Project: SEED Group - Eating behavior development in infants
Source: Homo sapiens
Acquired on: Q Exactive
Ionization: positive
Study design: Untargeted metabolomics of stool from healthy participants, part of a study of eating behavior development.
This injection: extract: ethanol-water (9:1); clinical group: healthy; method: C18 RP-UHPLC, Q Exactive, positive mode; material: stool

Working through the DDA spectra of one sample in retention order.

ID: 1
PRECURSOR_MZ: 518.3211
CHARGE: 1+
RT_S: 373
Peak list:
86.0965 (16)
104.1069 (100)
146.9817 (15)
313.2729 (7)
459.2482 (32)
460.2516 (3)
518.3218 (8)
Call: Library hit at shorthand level: LPC 16:0 | C24H50NO7P | [M+Na]+. Branching and the place of the chain on the backbone are not determined. Belongs to lysophosphatidylcholine.
Annotated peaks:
- 86.0965 C5H12N+
- 104.1069 C5H14NO+
- 146.9817 C2H5NaO4P+
- 313.2729 C19H37O3+
- 459.2482 C21H41NaO7P+ loss of C3H9N
- 518.3218 precursor

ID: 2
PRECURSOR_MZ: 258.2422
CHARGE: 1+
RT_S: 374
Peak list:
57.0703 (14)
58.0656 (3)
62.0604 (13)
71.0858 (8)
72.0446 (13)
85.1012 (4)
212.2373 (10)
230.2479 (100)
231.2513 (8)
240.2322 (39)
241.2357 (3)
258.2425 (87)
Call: Likely formula C15H31NO2 ([M+H]+, ion C15H32NO2+). Class: Carboxylic acids and derivatives. (p = 0.93).
Structure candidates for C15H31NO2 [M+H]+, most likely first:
- CCCCCCCCCCCCN(C=O)CCO (in silico), p=0.20
- none of these, p=0.80
Annotated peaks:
- 57.0703 C4H9+
- 62.0604 C2H8NO+
- 71.0858 C5H11+
- 72.0446 C3H6NO+
- 212.2373 C14H30N+ loss of CH2O2
- 230.2479 C14H32NO+ loss of CO
- 240.2322 C15H30NO+ loss of H2O
- 258.2425 precursor

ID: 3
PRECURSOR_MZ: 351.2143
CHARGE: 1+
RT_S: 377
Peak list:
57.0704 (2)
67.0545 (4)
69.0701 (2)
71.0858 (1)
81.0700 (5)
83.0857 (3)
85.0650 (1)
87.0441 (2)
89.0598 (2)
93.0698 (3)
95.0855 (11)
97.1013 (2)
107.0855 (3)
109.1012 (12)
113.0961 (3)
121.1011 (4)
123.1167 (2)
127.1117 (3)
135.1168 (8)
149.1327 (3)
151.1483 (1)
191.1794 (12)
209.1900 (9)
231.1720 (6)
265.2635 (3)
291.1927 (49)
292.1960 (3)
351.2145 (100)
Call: Likely formula C18H32O5 ([M+Na]+, ion C18H32NaO5+). (p = 0.97).
Annotated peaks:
- 67.0545 C5H7+
- 69.0701 C5H9+
- 81.0700 C6H9+
- 83.0857 C6H11+
- 87.0441 C4H7O2+
- 93.0698 C7H9+
- 95.0855 C7H11+
- 107.0855 C8H11+
- 109.1012 C8H13+
- 113.0961 C7H13O+
- 121.1011 C9H13+
- 127.1117 C8H15O+
- 135.1168 C10H15+
- 149.1327 C11H17+
- 191.1794 C14H23+
- 209.1900 C14H25O+
- 231.1720 C14H24NaO+
- 291.1927 C16H28NaO3+ loss of C2H4O2
- 351.2145 precursor

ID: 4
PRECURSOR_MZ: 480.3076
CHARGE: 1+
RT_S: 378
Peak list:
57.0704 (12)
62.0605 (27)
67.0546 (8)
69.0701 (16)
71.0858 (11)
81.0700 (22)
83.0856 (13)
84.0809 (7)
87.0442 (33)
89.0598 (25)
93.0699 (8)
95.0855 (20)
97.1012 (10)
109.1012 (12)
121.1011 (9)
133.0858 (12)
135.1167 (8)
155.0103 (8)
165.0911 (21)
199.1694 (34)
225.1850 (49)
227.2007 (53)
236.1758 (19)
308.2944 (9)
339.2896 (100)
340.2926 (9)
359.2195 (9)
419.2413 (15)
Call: LPE 18:1, C23H46NO7P, [M+H]+; lysophosphatidylethanolamine by its class-specific fragments.
Annotated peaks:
- 57.0704 C4H9+
- 62.0605 C2H8NO+
- 67.0546 C5H7+
- 69.0701 C5H9+
- 71.0858 C5H11+
- 81.0700 C6H9+
- 83.0856 C6H11+
- 84.0809 C5H10N+
- 87.0442 C4H7O2+
- 89.0598 C4H9O2+
- 93.0699 C7H9+
- 95.0855 C7H11+
- 97.1012 C7H13+
- 109.1012 C8H13+
- 121.1011 C9H13+
- 135.1167 C10H15+
- 155.0103 C3H8O5P+
- 165.0911 C10H13O2+
- 199.1694 C12H23O2+
- 225.1850 C14H25O2+
- 227.2007 C14H27O2+
- 308.2944 C20H38NO+
- 339.2896 C21H39O3+
- 359.2195 C15H36O7P+

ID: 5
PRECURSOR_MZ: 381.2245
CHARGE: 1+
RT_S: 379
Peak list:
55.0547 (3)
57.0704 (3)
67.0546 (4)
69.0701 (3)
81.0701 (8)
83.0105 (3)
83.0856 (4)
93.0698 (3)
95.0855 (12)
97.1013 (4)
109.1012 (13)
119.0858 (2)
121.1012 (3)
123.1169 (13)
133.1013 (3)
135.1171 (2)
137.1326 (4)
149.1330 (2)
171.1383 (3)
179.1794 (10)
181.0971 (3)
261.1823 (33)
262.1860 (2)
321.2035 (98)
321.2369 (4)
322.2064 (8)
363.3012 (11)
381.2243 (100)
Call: Likely formula C19H34O6 ([M+Na]+, ion C19H34NaO6+). (p = 0.97).
Annotated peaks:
- 81.0701 C6H9+
- 83.0856 C6H11+
- 95.0855 C7H11+
- 109.1012 C8H13+
- 123.1169 C9H15+
- 179.1794 C13H23+
- 261.1823 C15H26NaO2+
- 321.2035 C17H30NaO4+ loss of C2H4O2
- 381.2243 precursor
